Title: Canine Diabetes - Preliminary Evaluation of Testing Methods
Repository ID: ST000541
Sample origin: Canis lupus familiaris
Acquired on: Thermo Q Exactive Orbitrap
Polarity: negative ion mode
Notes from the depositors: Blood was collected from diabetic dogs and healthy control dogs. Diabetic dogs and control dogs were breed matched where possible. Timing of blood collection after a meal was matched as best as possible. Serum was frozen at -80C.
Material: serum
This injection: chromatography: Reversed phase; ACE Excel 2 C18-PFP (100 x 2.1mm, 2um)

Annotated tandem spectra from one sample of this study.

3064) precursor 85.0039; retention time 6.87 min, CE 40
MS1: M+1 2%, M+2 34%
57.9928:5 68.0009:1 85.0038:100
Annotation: Ion C2HN2O2-, likely [M-H]- of C2H2N2O2; structure open.
Fragment ions: 85.0038 = C2HN2O2- precursor; 68.0009 = C2N2O-•; 57.9928 = CNO2- (loss of HCN)
Candidates for C2H2N2O2 [M-H]-, with the chance of each: 1-cyano-N-hydroxyformamide, N#CC(=O)NO, p=0.50; Furoxan, [O-][n+]1ccno1, p=0.07; other, p=0.43

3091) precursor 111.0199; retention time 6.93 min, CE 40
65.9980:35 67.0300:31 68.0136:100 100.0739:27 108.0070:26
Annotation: Composition C4H3N2O2-; not identified further.
Fragment ions: 68.0136 = C3H2NO- (loss of HNCO); 67.0300 = C3H3N2- (loss of CO2); 65.9980 = C3NO- (loss of CH3NO)

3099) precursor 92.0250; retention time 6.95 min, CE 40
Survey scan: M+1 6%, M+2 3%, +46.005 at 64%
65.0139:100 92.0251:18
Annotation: Ion C4H2N3-, likely [M-H]- of C4H3N3; structure open.
Fragment ions: 92.0251 = C4H2N3- precursor; 65.0139 = C3HN2- (loss of HCN)
Candidates for C4H3N3 [M-H]-, with the chance of each: 2-(aminomethylidene)propanedinitrile, N#CC(C#N)=CN, p=0.29; 2-aminobut-2-enedinitrile, N#CC=C(N)C#N, p=0.05; 1H-pyrazole-4-carbonitrile, N#Cc1cn[nH]c1, p=0.04; other, p=0.62

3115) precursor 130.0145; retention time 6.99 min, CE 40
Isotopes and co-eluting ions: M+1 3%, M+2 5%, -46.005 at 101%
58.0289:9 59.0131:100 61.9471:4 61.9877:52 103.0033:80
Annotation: Composition C4H4NO4-; not identified further.
Fragment ions: 103.0033 = C3H3O4- (loss of HCN); 59.0131 = C2H3O2- (loss of C2HNO2); 58.0289 = C2H4NO- (loss of C2O3)

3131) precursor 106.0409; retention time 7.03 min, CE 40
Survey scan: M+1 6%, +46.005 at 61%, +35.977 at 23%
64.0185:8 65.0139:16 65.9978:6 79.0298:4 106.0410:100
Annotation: Ion C5H4N3-, likely [M-H]- of C5H5N3; structure open.
Fragment ions: 106.0410 = C5H4N3- precursor; 79.0298 = C4H3N2- (loss of HCN); 65.0139 = C3HN2- (loss of C2H3N); 64.0185 = C4H2N- (loss of CH2N2)

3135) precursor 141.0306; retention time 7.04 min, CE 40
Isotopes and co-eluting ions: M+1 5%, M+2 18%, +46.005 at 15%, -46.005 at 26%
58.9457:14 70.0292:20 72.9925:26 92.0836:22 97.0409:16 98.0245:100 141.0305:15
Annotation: Composition C5H5N2O3-; not identified further.
Fragment ions: 141.0305 = C5H5N2O3- precursor; 98.0245 = C4H4NO2- (loss of HNCO); 97.0409 = C4H5N2O- (loss of CO2); 72.9925 = C2HO3- (loss of C3H4N2); 70.0292 = C3H4NO- (loss of C2HNO2)

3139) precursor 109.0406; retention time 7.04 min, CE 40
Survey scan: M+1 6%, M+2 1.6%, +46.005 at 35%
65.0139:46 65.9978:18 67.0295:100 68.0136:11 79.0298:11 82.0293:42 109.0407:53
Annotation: Ion C5H5N2O-, likely [M-H]- of C5H6N2O; structure open.
Fragment ions: 109.0407 = C5H5N2O- precursor; 82.0293 = C4H4NO- (loss of HCN); 79.0298 = C4H3N2- (loss of CH2O); 68.0136 = C3H2NO- (loss of C2H3N); 67.0295 = C3H3N2- (loss of C2H2O); 65.9978 = C3NO- (loss of C2H5N); 65.0139 = C3HN2- (loss of C2H4O)
Candidates for C5H6N2O [M-H]-, with the chance of each: N-[(Z)-2-cyanoethenyl]acetamide, CC(=O)NC=CC#N, p=0.48; N-(1-cyanoethenyl)acetamide, C=C(C#N)NC(C)=O, p=0.08; 1-acetylaziridine-2-carbonitrile, CC(=O)N1CC1C#N, p=0.04; 2-(2,5-dihydro-1,2-oxazol-3-yl)acetonitrile, N#CCC1=CCON1, p=0.03; other, p=0.37

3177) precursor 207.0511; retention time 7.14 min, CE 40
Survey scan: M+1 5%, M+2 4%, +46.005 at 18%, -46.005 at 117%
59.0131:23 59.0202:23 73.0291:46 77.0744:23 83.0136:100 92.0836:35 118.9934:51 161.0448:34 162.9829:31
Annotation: Composition C7H11O7-; not identified further.
Fragment ions: 161.0448 = C6H9O5- (loss of CH2O2); 83.0136 = C4H3O2-; 73.0291 = C3H5O2-; 59.0131 = C2H3O2-

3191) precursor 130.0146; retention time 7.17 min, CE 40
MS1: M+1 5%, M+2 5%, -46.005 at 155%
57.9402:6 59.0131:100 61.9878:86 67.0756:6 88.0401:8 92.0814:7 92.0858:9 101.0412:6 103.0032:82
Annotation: Composition C4H4NO4-; not identified further.
Fragment ions: 103.0032 = C3H3O4- (loss of HCN); 59.0131 = C2H3O2- (loss of C2HNO2)

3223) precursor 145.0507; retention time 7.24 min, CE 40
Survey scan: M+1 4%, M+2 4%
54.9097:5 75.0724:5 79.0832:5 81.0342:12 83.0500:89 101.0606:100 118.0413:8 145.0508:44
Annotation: Composition C6H9O4-; not identified further. Class: Fatty Acyls.
Fragment ions: 145.0508 = C6H9O4- precursor; 101.0606 = C5H9O2- (loss of CO2); 83.0500 = C5H7O- (loss of CH2O3); 81.0342 = C5H5O- (loss of CH2O2 + H2O)

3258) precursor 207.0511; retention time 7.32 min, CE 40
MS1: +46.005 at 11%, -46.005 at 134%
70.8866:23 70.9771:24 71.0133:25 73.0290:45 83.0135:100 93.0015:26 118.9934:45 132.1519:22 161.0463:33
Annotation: Composition C7H11O7-; not identified further.
Fragment ions: 161.0463 = C6H9O5- (loss of CH2O2); 83.0135 = C4H3O2-; 73.0290 = C3H5O2-; 71.0133 = C3H3O2-

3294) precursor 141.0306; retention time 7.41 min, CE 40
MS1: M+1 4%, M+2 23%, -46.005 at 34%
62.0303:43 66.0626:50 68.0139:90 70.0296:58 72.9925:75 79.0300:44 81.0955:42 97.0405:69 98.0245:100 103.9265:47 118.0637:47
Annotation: Composition C5H5N2O3-; not identified further.
Fragment ions: 98.0245 = C4H4NO2- (loss of HNCO); 97.0405 = C4H5N2O- (loss of CO2); 79.0300 = C4H3N2- (loss of CH2O3); 72.9925 = C2HO3- (loss of C3H4N2); 70.0296 = C3H4NO- (loss of C2HNO2); 68.0139 = C3H2NO- (loss of C2H3NO2)

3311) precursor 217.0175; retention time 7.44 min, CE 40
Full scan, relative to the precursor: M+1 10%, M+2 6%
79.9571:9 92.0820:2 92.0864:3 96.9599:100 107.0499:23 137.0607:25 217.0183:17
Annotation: Ion C8H9O5S-, likely [M-H]- of C8H10O5S; structure open.
Fragment ions: 217.0183 = C8H9O5S- precursor; 137.0607 = C8H9O2- (loss of SO3); 107.0499 = C7H7O-; 96.9599 = HO4S-

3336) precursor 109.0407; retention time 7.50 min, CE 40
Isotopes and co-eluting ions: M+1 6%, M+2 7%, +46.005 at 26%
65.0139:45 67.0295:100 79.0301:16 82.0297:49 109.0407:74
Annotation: Ion C5H5N2O-, likely [M-H]- of C5H6N2O; structure open.
Fragment ions: 109.0407 = C5H5N2O- precursor; 82.0297 = C4H4NO- (loss of HCN); 79.0301 = C4H3N2- (loss of CH2O); 67.0295 = C3H3N2- (loss of C2H2O); 65.0139 = C3HN2- (loss of C2H4O)
Candidates for C5H6N2O [M-H]-, with the chance of each: N-[(Z)-2-cyanoethenyl]acetamide, CC(=O)NC=CC#N, p=0.43; N-(1-cyanoethenyl)acetamide, C=C(C#N)NC(C)=O, p=0.08; other, p=0.49

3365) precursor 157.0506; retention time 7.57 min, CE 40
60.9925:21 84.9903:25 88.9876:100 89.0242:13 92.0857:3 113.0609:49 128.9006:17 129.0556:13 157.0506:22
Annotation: Ion C7H9O4-, likely [M-H]- of C7H10O4; structure open.
Fragment ions: 157.0506 = C7H9O4- precursor; 129.0556 = C6H9O3- (loss of CO); 113.0609 = C6H9O2- (loss of CO2); 89.0242 = C3H5O3- (loss of C4H4O); 88.9876 = C2HO4- (loss of C5H8); 60.9925 = CHO3- (loss of C6H8O)

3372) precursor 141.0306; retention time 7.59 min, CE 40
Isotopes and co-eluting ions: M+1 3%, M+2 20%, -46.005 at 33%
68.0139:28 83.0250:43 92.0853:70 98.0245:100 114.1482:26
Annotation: Composition C5H5N2O3-; not identified further.
Fragment ions: 98.0245 = C4H4NO2- (loss of HNCO); 83.0250 = C3H3N2O- (loss of C2H2O2); 68.0139 = C3H2NO- (loss of C2H3NO2)

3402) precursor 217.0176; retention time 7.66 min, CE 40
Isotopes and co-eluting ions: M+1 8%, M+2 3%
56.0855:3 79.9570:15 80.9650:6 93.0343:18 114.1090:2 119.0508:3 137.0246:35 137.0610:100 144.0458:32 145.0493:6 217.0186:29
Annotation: Ion C8H9O5S-, likely [M-H]- of C8H10O5S; structure open.
Fragment ions: 217.0186 = C8H9O5S- precursor; 137.0610 = C8H9O2- (loss of SO3); 137.0246 = C7H5O3- (loss of CH4O2S); 93.0343 = C6H5O-; 80.9650 = HO3S-
Candidates for C8H10O5S [M-H]-, with the chance of each: 2-methoxy-4-methylphenol sulfate, COc1cc(C)ccc1OS(=O)(=O)O, p=0.12; (5-ethyl-2-hydroxyphenyl)oxidanesulfonic acid, CCc1ccc(O)c(OS(=O)(=O)O)c1, p=0.10; Tyrosol 4-sulfate, O=S(=O)(O)Oc1ccc(CCO)cc1, p=0.04; (4-ethyl-2-hydroxyphenyl) hydrogen sulfate, CCc1ccc(OS(=O)(=O)O)c(O)c1 (in silico), p=0.03; other, p=0.71

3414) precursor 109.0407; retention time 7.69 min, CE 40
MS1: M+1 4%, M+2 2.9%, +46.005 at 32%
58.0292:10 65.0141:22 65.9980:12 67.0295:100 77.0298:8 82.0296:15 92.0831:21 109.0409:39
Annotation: Ion C5H5N2O-, likely [M-H]- of C5H6N2O; structure open.
Fragment ions: 109.0409 = C5H5N2O- precursor; 82.0296 = C4H4NO- (loss of HCN); 67.0295 = C3H3N2- (loss of C2H2O); 65.9980 = C3NO- (loss of C2H5N); 65.0141 = C3HN2- (loss of C2H4O)
Candidates for C5H6N2O [M-H]-, with the chance of each: N-[(Z)-2-cyanoethenyl]acetamide, CC(=O)NC=CC#N, p=0.43; N-(1-cyanoethenyl)acetamide, C=C(C#N)NC(C)=O, p=0.08; other, p=0.49

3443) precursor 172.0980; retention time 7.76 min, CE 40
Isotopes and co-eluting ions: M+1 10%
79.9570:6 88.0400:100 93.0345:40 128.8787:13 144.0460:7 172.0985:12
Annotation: Ion C8H14NO3-, likely [M-H]- of C8H15NO3; structure open.
Fragment ions: 172.0985 = C8H14NO3- precursor; 93.0345 = C6H5O- (loss of C2H9NO2); 88.0400 = C3H6NO2- (loss of C5H8O)

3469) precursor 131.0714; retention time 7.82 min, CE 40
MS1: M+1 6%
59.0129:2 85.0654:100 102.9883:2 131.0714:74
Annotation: Composition C6H11O3-; not identified further.
Fragment ions: 131.0714 = C6H11O3- precursor; 85.0654 = C5H9O- (loss of CH2O2)

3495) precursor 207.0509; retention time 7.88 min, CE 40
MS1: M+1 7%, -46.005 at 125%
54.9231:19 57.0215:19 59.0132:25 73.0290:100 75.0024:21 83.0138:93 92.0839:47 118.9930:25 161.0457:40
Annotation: Composition C7H11O7-; not identified further.
Fragment ions: 161.0457 = C6H9O5- (loss of CH2O2); 83.0138 = C4H3O2-; 73.0290 = C3H5O2-; 59.0132 = C2H3O2-

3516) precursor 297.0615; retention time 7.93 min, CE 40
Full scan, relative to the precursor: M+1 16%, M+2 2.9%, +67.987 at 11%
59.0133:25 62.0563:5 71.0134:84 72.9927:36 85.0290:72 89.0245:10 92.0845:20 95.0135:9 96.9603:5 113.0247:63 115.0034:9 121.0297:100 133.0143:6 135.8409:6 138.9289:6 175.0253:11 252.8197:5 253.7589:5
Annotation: Ion C13H13O8-, likely [M-H]- of C13H14O8; structure open. Class: Organooxygen compounds.
Fragment ions: 175.0253 = C6H7O6-; 133.0143 = C4H5O5-; 121.0297 = C7H5O2-; 115.0034 = C4H3O4-; 113.0247 = C5H5O3-; 95.0135 = C5H3O2-; 89.0245 = C3H5O3-; 85.0290 = C4H5O2-; 72.9927 = C2HO3-; 71.0134 = C3H3O2-; 59.0133 = C2H3O2-
Candidates for C13H14O8 [M-H]-, with the chance of each: Benzoyl glucuronide, O=C(OC1OC(C(=O)O)C(O)C(O)C1O)c1ccccc1, p=0.13; other, p=0.87

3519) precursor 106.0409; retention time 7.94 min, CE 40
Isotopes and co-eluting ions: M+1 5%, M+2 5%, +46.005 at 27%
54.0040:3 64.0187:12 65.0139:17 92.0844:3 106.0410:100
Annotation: Ion C5H4N3-, likely [M-H]- of C5H5N3; structure open.
Fragment ions: 106.0410 = C5H4N3- precursor; 65.0139 = C3HN2- (loss of C2H3N); 64.0187 = C4H2N- (loss of CH2N2)
Candidates for C5H5N3 [M-H]-, with the chance of each: 2-(1-aminoethylidene)propanedinitrile, CC(N)=C(C#N)C#N, p=0.06; CC(CC#N)=NC#N (in silico), p=0.05; other, p=0.89

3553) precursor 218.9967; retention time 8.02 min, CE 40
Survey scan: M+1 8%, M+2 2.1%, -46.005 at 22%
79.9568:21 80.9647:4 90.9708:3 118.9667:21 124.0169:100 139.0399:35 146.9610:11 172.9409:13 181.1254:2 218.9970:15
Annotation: Composition C7H7O6S-; not identified further. Class: Organic sulfuric acids and derivatives.
Fragment ions: 218.9970 = C7H7O6S- precursor; 139.0399 = C7H7O3- (loss of SO3); 124.0169 = C6H4O3-•

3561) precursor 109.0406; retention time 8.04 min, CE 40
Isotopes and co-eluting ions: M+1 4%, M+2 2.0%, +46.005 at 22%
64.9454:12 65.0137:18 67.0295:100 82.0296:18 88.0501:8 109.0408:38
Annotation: Ion C5H5N2O-, likely [M-H]- of C5H6N2O; structure open.
Fragment ions: 109.0408 = C5H5N2O- precursor; 82.0296 = C4H4NO- (loss of HCN); 67.0295 = C3H3N2- (loss of C2H2O); 65.0137 = C3HN2- (loss of C2H4O)
Candidates for C5H6N2O [M-H]-, with the chance of each: N-[(Z)-2-cyanoethenyl]acetamide, CC(=O)NC=CC#N, p=0.43; N-(1-cyanoethenyl)acetamide, C=C(C#N)NC(C)=O, p=0.08; other, p=0.49

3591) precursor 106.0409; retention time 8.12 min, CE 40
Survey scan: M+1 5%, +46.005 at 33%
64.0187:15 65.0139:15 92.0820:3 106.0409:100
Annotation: Ion C5H4N3-, likely [M-H]- of C5H5N3; structure open.
Fragment ions: 106.0409 = C5H4N3- precursor; 65.0139 = C3HN2- (loss of C2H3N); 64.0187 = C4H2N- (loss of CH2N2)
Candidates for C5H5N3 [M-H]-, with the chance of each: 2-(1-aminoethylidene)propanedinitrile, CC(N)=C(C#N)C#N, p=0.06; CC(CC#N)=NC#N (in silico), p=0.05; other, p=0.89

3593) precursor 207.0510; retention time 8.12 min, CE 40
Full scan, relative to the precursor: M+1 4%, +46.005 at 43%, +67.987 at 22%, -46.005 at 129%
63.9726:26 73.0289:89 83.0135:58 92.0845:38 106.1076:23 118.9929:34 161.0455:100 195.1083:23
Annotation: Composition C7H11O7-; not identified further.
Fragment ions: 161.0455 = C6H9O5- (loss of CH2O2); 83.0135 = C4H3O2-; 73.0289 = C3H5O2-

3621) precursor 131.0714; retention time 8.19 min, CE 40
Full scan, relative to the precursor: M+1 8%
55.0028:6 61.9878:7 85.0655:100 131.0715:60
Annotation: Composition C6H11O3-; not identified further.
Fragment ions: 131.0715 = C6H11O3- precursor; 85.0655 = C5H9O- (loss of CH2O2)

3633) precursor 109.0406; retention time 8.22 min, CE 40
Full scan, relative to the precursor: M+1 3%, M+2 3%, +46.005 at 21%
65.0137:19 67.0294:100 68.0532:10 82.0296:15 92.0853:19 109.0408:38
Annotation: Ion C5H5N2O-, likely [M-H]- of C5H6N2O; structure open.
Fragment ions: 109.0408 = C5H5N2O- precursor; 82.0296 = C4H4NO- (loss of HCN); 67.0294 = C3H3N2- (loss of C2H2O); 65.0137 = C3HN2- (loss of C2H4O)
Candidates for C5H6N2O [M-H]-, with the chance of each: N-[(Z)-2-cyanoethenyl]acetamide, CC(=O)NC=CC#N, p=0.43; N-(1-cyanoethenyl)acetamide, C=C(C#N)NC(C)=O, p=0.08; other, p=0.49
